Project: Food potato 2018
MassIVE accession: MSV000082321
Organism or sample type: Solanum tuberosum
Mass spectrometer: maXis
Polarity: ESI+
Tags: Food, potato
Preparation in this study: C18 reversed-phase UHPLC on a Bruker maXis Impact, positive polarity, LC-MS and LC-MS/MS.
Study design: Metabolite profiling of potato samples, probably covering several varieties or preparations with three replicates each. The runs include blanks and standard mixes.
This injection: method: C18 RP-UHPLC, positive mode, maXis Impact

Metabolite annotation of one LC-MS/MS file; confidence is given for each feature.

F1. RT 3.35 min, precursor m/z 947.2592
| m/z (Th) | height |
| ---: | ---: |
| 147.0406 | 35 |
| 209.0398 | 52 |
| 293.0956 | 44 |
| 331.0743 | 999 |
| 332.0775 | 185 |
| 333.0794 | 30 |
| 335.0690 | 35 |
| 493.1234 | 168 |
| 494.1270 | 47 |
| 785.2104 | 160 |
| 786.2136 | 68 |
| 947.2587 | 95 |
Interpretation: Not annotated.

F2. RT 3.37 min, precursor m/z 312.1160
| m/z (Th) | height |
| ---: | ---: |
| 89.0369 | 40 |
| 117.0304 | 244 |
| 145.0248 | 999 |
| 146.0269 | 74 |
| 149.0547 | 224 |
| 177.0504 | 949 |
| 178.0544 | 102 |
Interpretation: Unknown.

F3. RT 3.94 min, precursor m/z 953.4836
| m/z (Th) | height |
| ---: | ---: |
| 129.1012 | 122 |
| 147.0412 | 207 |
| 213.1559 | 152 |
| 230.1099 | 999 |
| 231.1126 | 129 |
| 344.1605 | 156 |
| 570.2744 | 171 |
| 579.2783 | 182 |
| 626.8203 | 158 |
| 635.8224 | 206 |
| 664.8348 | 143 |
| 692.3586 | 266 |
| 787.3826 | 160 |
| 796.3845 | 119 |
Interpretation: No confident match or formula.

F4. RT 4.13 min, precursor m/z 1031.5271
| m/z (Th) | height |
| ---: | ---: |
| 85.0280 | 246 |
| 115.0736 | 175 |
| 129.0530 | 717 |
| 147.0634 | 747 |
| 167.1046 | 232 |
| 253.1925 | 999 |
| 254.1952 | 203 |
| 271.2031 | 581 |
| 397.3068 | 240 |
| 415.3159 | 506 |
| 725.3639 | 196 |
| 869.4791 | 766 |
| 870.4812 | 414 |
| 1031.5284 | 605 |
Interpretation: Unknown.

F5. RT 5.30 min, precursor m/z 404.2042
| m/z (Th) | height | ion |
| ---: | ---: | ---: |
| 69.0335 | 37 |  |
| 85.0280 | 31 |  |
| 93.0693 | 175 | C7H9+ |
| 103.0535 | 30 |  |
| 105.0693 | 999 | C8H9+ |
| 106.0724 | 69 |  |
| 111.0437 | 95 | C6H7O2+ |
| 119.0476 | 180 |  |
| 121.0638 | 932 | C8H9O+ |
| 122.0675 | 75 |  |
| 129.0539 | 133 | C6H9O3+ |
| 147.0638 | 107 | C6H11O4+ |
| 267.1204 | 30 |  |
Interpretation: C22H30NO6+; most likely C22H26O6 as [M+NH4]+. No structure assigned. Confidence 0.96.
Chance of each structure for C22H26O6 [M+NH4]+: Cc1ccc(C2OC3COC(c4ccc(C)cc4)OC3C(C(O)CO)O2)cc1 47% | Cc1ccc(C2OCC(C(O)C(O)C3COC(c4ccc(C)cc4)O3)O2)cc1 9% | Cc1ccccc1C1OC2COC(c3ccccc3C)OC2C(C(O)CO)O1 4% | Cc1ccc(C2OCC(C3OC(c4ccc(C)cc4)OC3C(O)CO)O2)cc1 3% | something else 37%

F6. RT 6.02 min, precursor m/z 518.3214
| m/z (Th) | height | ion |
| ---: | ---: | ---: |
| 86.0953 | 72 | C5H12N+ |
| 104.1065 | 233 | C5H14NO+ |
| 124.9990 | 103 | C2H6O4P+ |
| 184.0720 | 999 | C5H15NO4P+ |
| 185.0741 | 75 |  |
| 258.1046 | 36 |  |
| 335.2555 | 37 |  |
| 518.3187 | 148 | C26H49NO7P+ precursor |
Interpretation: Level 3: LPC 18:3 | C26H48NO7P | [M+H]+.

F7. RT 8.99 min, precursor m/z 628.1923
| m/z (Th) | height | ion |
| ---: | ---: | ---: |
| 223.0624 | 625 | C14H9NO2+• |
| 224.0643 | 120 |  |
| 225.0432 | 292 | C13H7NO3+• |
| 281.0501 | 188 | C9H13O10+ |
| 285.0092 | 299 | C7H9O12+ |
| 286.0099 | 96 |  |
| 299.0616 | 433 | C9H15O11+ |
| 300.0616 | 155 | C16H12O6+• |
| 355.0688 | 999 | C18H13NO7+• |
| 356.0687 | 342 | C7H18NO15+ |
| 357.0677 | 175 | C11H17O13+ |
| 359.0284 | 264 | C16H9NO9+• |
| 371.1007 | 244 | C19H17NO7+• |
| 429.0868 | 96 | C14H21O15+ |
Interpretation: Precursor ion composition C27H34NO16+; no structure assigned.
